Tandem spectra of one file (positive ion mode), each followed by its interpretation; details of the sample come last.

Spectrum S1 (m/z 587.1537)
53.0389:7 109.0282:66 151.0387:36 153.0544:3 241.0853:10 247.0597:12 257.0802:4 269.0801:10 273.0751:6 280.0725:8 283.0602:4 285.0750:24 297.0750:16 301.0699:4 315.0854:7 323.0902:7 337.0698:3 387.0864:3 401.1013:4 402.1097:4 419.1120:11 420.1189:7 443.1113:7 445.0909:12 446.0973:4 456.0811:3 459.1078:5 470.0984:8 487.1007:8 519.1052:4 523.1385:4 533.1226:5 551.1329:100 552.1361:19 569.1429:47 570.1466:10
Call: The ion is C32H27O11+. It comes off at 302 s.
Peak assignments: 53.0389 C4H5+; 109.0282 C6H5O2+; 151.0387 C8H7O3+; 241.0853 C15H13O3+; 247.0597 C13H11O5+; 257.0802 C15H13O4+; 269.0801 C16H13O4+; 273.0751 C15H13O5+; 285.0750 C16H13O5+; 297.0750 C17H13O5+; 301.0699 C16H13O6+; 315.0854 C17H15O6+; 323.0902 C19H15O5+; 401.1013 C24H17O6+; 419.1120 C24H19O7+; 443.1113 C26H19O7+; 445.0909 C25H17O8+; 459.1078 C26H19O8+; 487.1007 C27H19O9+; 523.1385 C31H23O8+ (CH2O2 + H2O lost); 533.1226 C32H21O8+ (3 H2O lost); 551.1329 C32H23O9+ (2 H2O lost); 569.1429 C32H25O10+ (H2O lost)

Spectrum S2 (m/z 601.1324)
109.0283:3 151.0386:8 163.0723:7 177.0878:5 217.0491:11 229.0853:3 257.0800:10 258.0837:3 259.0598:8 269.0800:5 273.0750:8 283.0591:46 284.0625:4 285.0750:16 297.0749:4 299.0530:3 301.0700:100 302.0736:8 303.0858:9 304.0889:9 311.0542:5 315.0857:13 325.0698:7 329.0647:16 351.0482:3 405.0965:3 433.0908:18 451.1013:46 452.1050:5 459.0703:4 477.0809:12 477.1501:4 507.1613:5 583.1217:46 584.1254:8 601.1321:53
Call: The ion is C32H25O12+. It comes off at 306 s.
Peak assignments: 151.0386 C8H7O3+; 217.0491 C12H9O4+; 257.0800 C15H13O4+; 259.0598 C14H11O5+; 269.0800 C16H13O4+; 273.0750 C15H13O5+; 283.0591 C16H11O5+; 285.0750 C16H13O5+; 297.0749 C17H13O5+; 301.0700 C16H13O6+; 303.0858 C16H15O6+; 311.0542 C17H11O6+; 315.0857 C17H15O6+; 325.0698 C18H13O6+; 329.0647 C17H13O7+; 433.0908 C24H17O8+; 451.1013 C24H19O9+; 459.0703 C25H15O9+; 477.0809 C25H17O10+; 583.1217 C32H23O11+ (H2O lost); 601.1321 C32H25O12+ (precursor)

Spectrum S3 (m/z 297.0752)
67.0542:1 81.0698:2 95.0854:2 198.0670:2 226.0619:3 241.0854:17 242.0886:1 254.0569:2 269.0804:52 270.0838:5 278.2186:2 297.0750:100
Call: The ion is C17H13O5+. It comes off at 309 s.
Peak assignments: 241.0854 C15H13O3+ (C2O2 lost); 269.0804 C16H13O4+ (CO lost); 297.0750 C17H13O5+ (precursor)

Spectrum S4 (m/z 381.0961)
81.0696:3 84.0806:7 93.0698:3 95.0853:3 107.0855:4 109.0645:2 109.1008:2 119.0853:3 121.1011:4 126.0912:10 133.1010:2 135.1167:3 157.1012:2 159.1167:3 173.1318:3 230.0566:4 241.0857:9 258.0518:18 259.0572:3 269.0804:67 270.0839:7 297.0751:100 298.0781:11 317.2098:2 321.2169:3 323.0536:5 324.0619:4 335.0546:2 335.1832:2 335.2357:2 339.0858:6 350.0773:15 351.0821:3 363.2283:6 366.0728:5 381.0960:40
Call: C21H17O7+; most likely C21H16O7 as [M+H]+. No structure assigned. It comes off at 309 s.
Peak assignments: 241.0857 C15H13O3+; 258.0518 C14H10O5+•; 269.0804 C16H13O4+; 297.0751 C17H13O5+ (C4H4O2 lost); 323.0536 C18H11O6+ (C3H6O lost); 339.0858 C19H15O6+ (C2H2O lost); 350.0773 C20H14O6+•; 381.0960 C21H17O7+ (precursor)
Possible structures for C21H16O7 [M+H]+ (probability): COc1ccc(-c2oc3cc(C)oc(=O)c3c2-c2c(O)cc(C)oc2=O)cc1: 0.44; not listed: 0.56

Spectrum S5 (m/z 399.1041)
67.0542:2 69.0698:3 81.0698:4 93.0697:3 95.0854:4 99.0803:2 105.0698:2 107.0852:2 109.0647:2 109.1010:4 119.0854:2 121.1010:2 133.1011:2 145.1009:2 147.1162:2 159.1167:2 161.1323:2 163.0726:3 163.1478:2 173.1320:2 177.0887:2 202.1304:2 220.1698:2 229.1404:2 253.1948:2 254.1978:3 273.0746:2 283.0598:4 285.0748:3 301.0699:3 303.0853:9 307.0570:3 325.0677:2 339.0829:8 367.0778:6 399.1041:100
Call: C19H20NaO8+; most likely C19H20O8 as [M+Na]+. No structure assigned. It comes off at 314 s.
Peak assignments: 67.0542 C5H7+; 69.0698 C5H9+; 81.0698 C6H9+; 93.0697 C7H9+; 95.0854 C7H11+; 99.0803 C6H11O+; 105.0698 C8H9+; 107.0852 C8H11+; 109.0647 C7H9O+; 109.1010 C8H13+; 119.0854 C9H11+; 121.1010 C9H13+; 133.1011 C10H13+; 145.1009 C11H13+; 147.1162 C11H15+; 159.1167 C12H15+; 161.1323 C12H17+; 163.0726 C8H12NaO2+; 173.1320 C13H17+; 177.0887 C9H14NaO2+; 273.0746 C15H13O5+; 283.0598 C16H11O5+; 285.0748 C16H13O5+; 301.0699 C16H13O6+ (C3H7NaO2 lost); 303.0853 C16H15O6+ (C3H5NaO2 lost); 307.0570 C16H12NaO5+ (C3H8O3 lost); 325.0677 C16H14NaO6+ (C3H6O2 lost); 339.0829 C17H16NaO6+ (C2H4O2 lost); 367.0778 C18H16NaO7+ (CH4O lost); 399.1041 C19H20NaO8+ (precursor)
Possible structures for C19H20O8 [M+Na]+ (probability): Betaethrin A, COC(=O)c1c(O)cc(C)cc1Oc1c(O)cc(OC)cc1COC(C)=O: 0.26; not listed: 0.74

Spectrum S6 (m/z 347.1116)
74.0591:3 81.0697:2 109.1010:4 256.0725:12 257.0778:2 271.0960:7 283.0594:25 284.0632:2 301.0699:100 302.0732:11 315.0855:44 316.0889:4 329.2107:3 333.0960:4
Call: C18H19O7+; most likely C18H18O7 as [M+H]+. No structure assigned. Likely class: Benzene and substituted derivatives. It comes off at 316 s.
Peak assignments: 256.0725 C15H12O4+•; 271.0960 C16H15O4+ (C2H4O3 lost); 283.0594 C16H11O5+ (C2H8O2 lost); 301.0699 C16H13O6+ (C2H6O lost); 315.0855 C17H15O6+ (CH4O lost); 333.0960 C17H17O7+ (CH2 lost)

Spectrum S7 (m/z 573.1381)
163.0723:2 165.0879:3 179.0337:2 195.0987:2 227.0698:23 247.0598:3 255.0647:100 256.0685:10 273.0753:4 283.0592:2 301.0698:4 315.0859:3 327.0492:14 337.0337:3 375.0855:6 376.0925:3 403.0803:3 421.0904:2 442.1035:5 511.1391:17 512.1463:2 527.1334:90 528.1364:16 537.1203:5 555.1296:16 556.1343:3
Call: C31H25O11+; most likely C31H24O11 as [M+H]+. No structure assigned. It comes off at 317 s.
Peak assignments: 227.0698 C14H11O3+; 255.0647 C15H11O4+; 327.0492 C17H11O7+; 375.0855 C22H15O6+; 511.1391 C30H23O8+ (CH2O3 lost); 527.1334 C30H23O9+ (CH2O2 lost); 555.1296 C31H23O10+ (H2O lost)

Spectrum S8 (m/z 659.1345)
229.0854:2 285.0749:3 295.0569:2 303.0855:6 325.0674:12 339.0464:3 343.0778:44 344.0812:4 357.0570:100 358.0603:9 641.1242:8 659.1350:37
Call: C32H28NaO14+; most likely C32H28O14 as [M+Na]+. No structure assigned. Another ion of the same compound would help confirm this. It comes off at 325 s.
Peak assignments: 303.0855 C16H15O6+; 325.0674 C16H14NaO6+; 343.0778 C16H16NaO7+; 357.0570 C16H14NaO8+; 641.1242 C32H26NaO13+ (H2O lost); 659.1350 C32H28NaO14+ (precursor)

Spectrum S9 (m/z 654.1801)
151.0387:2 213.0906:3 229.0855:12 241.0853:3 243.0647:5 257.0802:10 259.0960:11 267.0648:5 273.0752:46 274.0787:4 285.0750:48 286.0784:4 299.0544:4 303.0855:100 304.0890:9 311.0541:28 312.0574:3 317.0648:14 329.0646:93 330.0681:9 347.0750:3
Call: C32H32NO14+; most likely C32H28O14 as [M+NH4]+. No structure assigned. It comes off at 325 s.
Peak assignments: 229.0855 C14H13O3+; 243.0647 C14H11O4+; 257.0802 C15H13O4+; 259.0960 C15H15O4+; 267.0648 C16H11O4+; 273.0752 C15H13O5+; 285.0750 C16H13O5+; 303.0855 C16H15O6+; 311.0541 C17H11O6+; 317.0648 C16H13O7+; 329.0646 C17H13O7+

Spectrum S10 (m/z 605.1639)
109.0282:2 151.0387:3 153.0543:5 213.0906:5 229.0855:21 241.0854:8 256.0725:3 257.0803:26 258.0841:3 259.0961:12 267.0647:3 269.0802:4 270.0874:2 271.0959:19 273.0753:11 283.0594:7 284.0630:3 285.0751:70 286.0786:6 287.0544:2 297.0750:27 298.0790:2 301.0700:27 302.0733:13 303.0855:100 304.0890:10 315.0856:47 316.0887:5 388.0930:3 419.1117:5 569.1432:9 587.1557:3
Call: The ion is C32H29O12+. It comes off at 329 s.
Peak assignments: 153.0543 C8H9O3+; 213.0906 C14H13O2+; 229.0855 C14H13O3+; 241.0854 C15H13O3+; 257.0803 C15H13O4+; 259.0961 C15H15O4+; 269.0802 C16H13O4+; 271.0959 C16H15O4+; 273.0753 C15H13O5+; 283.0594 C16H11O5+; 285.0751 C16H13O5+; 297.0750 C17H13O5+; 301.0700 C16H13O6+; 303.0855 C16H15O6+; 315.0856 C17H15O6+; 419.1117 C24H19O7+; 569.1432 C32H25O10+ (2 H2O lost)

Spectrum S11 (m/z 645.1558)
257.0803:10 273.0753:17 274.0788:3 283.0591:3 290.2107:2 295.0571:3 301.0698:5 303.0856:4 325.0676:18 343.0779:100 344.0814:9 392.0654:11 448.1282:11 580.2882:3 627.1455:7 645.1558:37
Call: C32H30NaO13+; most likely C32H30O13 as [M+Na]+. No structure assigned. Another ion of the same compound would help confirm this. It comes off at 330 s.
Peak assignments: 257.0803 C15H13O4+; 273.0753 C15H13O5+; 301.0698 C16H13O6+; 325.0676 C16H14NaO6+; 343.0779 C16H16NaO7+; 392.0654 C23H13NaO5+•; 627.1455 C32H28NaO12+ (H2O lost); 645.1558 C32H30NaO13+ (precursor)

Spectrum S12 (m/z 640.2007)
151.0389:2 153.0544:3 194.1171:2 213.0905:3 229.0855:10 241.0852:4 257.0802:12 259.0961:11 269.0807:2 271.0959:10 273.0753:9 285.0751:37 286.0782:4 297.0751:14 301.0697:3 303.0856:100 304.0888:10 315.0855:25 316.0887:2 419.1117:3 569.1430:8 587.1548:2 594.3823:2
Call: C32H34NO13+; most likely C32H30O13 as [M+NH4]+. No structure assigned. It comes off at 331 s.
Peak assignments: 229.0855 C14H13O3+; 241.0852 C15H13O3+; 257.0802 C15H13O4+; 259.0961 C15H15O4+; 271.0959 C16H15O4+; 273.0753 C15H13O5+; 285.0751 C16H13O5+; 297.0751 C17H13O5+; 303.0856 C16H15O6+; 315.0855 C17H15O6+; 569.1430 C32H25O10+ (H9NO3 lost)

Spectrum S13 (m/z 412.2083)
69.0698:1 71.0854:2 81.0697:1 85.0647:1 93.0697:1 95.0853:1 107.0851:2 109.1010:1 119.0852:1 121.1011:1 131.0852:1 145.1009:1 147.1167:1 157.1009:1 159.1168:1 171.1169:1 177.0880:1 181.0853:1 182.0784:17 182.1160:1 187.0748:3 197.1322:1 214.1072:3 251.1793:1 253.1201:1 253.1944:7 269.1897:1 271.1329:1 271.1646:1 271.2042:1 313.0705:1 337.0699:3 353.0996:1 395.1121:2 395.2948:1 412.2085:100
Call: C22H31NNaO5+; most likely C22H31NO5 as [M+Na]+. No structure assigned. It comes off at 332 s.
Peak assignments: 69.0698 C5H9+; 71.0854 C5H11+; 81.0697 C6H9+; 85.0647 C5H9O+; 93.0697 C7H9+; 95.0853 C7H11+; 107.0851 C8H11+; 109.1010 C8H13+; 119.0852 C9H11+; 121.1011 C9H13+; 131.0852 C10H11+; 145.1009 C11H13+; 147.1167 C11H15+; 157.1009 C12H13+; 159.1168 C12H15+; 171.1169 C13H15+; 177.0880 C9H14NaO2+; 181.0853 C10H13O3+; 182.0784 C7H13NNaO3+; 187.0748 C12H11O2+; 197.1322 C15H17+; 214.1072 C10H16NO4+; 251.1793 C19H23+; 253.1201 C15H18NaO2+; 253.1944 C19H25+; 269.1897 C19H25O+; 271.1329 C17H19O3+; 271.2042 C19H27O+; 412.2085 C22H31NNaO5+ (precursor)

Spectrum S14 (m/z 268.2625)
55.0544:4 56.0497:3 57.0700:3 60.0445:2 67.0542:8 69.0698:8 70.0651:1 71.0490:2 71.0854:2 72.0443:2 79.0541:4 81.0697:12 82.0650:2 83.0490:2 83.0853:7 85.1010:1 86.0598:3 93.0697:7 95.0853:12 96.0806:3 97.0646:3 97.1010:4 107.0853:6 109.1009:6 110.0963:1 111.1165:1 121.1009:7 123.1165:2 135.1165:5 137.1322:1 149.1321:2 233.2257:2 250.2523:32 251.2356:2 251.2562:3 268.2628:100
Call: The ion is C17H34NO+. It comes off at 335 s.
Peak assignments: 55.0544 C4H7+; 56.0497 C3H6N+; 57.0700 C4H9+; 60.0445 C2H6NO+; 67.0542 C5H7+; 69.0698 C5H9+; 71.0490 C4H7O+; 71.0854 C5H11+; 72.0443 C3H6NO+; 79.0541 C6H7+; 81.0697 C6H9+; 82.0650 C5H8N+; 83.0490 C5H7O+; 83.0853 C6H11+; 85.1010 C6H13+; 86.0598 C4H8NO+; 93.0697 C7H9+; 95.0853 C7H11+; 96.0806 C6H10N+; 97.0646 C6H9O+; 97.1010 C7H13+; 107.0853 C8H11+; 109.1009 C8H13+; 121.1009 C9H13+; 123.1165 C9H15+; 135.1165 C10H15+; 233.2257 C17H29+ (H2O + NH3 lost); 250.2523 C17H32N+ (H2O lost); 251.2356 C17H31O+ (NH3 lost); 268.2628 C17H34NO+ (precursor)

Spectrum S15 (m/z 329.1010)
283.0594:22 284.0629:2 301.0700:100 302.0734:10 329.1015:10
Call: C18H17O6+; most likely C18H16O6 as [M+H]+. No structure assigned. It comes off at 337 s.
Peak assignments: 283.0594 C16H11O5+ (C2H6O lost); 301.0700 C16H13O6+ (C2H4 lost); 329.1015 C18H17O6+ (precursor)
Possible structures for C18H16O6 [M+H]+ (probability): CCOC(=O)c1ccc(-c2coc3cc(O)c(CC)cc3c2=O)o1: 0.12; CCOC(=O)c1ccc(-c2c(C)oc3cc(OC)ccc3c2=O)o1: 0.05; not listed: 0.83

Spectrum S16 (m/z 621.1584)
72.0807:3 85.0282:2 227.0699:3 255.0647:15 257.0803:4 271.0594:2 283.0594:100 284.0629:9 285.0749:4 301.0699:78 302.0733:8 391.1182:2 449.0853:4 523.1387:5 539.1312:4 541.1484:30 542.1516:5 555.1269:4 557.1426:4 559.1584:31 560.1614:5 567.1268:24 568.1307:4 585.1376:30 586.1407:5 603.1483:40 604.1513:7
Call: C32H29O13+; most likely C32H28O13 as [M+H]+. No structure assigned. It comes off at 337 s.
Peak assignments: 255.0647 C15H11O4+; 257.0803 C15H13O4+; 283.0594 C16H11O5+; 301.0699 C16H13O6+; 523.1387 C31H23O8+ (CH6O5 lost); 541.1484 C31H25O9+ (CH4O4 lost); 555.1269 C31H23O10+ (CH6O3 lost); 557.1426 C31H25O10+ (CH2O2 + H2O lost); 559.1584 C31H27O10+ (CH2O3 lost); 567.1268 C32H23O10+ (3 H2O lost); 585.1376 C32H25O11+ (2 H2O lost); 603.1483 C32H27O12+ (H2O lost)

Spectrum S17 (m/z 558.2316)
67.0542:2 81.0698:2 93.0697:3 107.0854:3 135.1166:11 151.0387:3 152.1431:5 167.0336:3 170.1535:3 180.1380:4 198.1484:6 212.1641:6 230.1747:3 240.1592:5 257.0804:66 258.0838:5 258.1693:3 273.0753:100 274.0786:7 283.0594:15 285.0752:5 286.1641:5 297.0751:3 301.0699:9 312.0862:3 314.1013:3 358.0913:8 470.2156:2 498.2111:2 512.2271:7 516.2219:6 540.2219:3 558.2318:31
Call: The ion is C29H36NO10+. It comes off at 341 s.
Peak assignments: 135.1166 C10H15+; 152.1431 C10H18N+; 180.1380 C11H18NO+; 198.1484 C11H20NO2+; 212.1641 C12H22NO2+; 240.1592 C13H22NO3+; 257.0804 C15H13O4+; 273.0753 C15H13O5+; 283.0594 C16H11O5+; 285.0752 C16H13O5+; 286.1641 C14H24NO5+; 301.0699 C16H13O6+; 358.0913 C18H16NO7+; 512.2271 C28H34NO8+ (CH2O2 lost); 516.2219 C27H34NO9+ (C2H2O lost); 558.2318 C29H36NO10+ (precursor)

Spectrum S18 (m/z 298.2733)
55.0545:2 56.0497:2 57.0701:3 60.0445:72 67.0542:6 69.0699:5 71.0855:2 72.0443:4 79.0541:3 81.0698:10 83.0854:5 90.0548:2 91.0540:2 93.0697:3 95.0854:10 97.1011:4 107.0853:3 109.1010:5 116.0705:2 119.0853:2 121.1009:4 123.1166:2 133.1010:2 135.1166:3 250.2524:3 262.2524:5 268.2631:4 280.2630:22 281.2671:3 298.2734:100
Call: Level 3: related to the [M+H]+ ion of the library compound, CCCCCCCCCCCCCCCC(=O)NCC(C)O, with -CH4 (-16.0313 Da). So [M+H]+ of C18H35NO2. The scaffold is a hypothesis. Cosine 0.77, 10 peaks. It comes off at 341 s.
Peak assignments: 60.0445 C2H6NO+; 67.0542 C5H7+; 69.0699 C5H9+; 79.0541 C6H7+; 81.0698 C6H9+; 83.0854 C6H11+; 93.0697 C7H9+; 95.0854 C7H11+; 97.1011 C7H13+; 107.0853 C8H11+; 109.1010 C8H13+; 123.1166 C9H15+; 280.2630 C18H34NO+ (H2O lost); 298.2734 C18H36NO2+ (precursor)

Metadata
Species: Alternaria
Mass spectrometer: Q Exactive
Material: fungal culture extract
Extract: ethyl acetate
Method: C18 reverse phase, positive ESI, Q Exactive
Time: 3 weeks
Dataset: Chemical and Genetic Fungal Diversity
MassIVE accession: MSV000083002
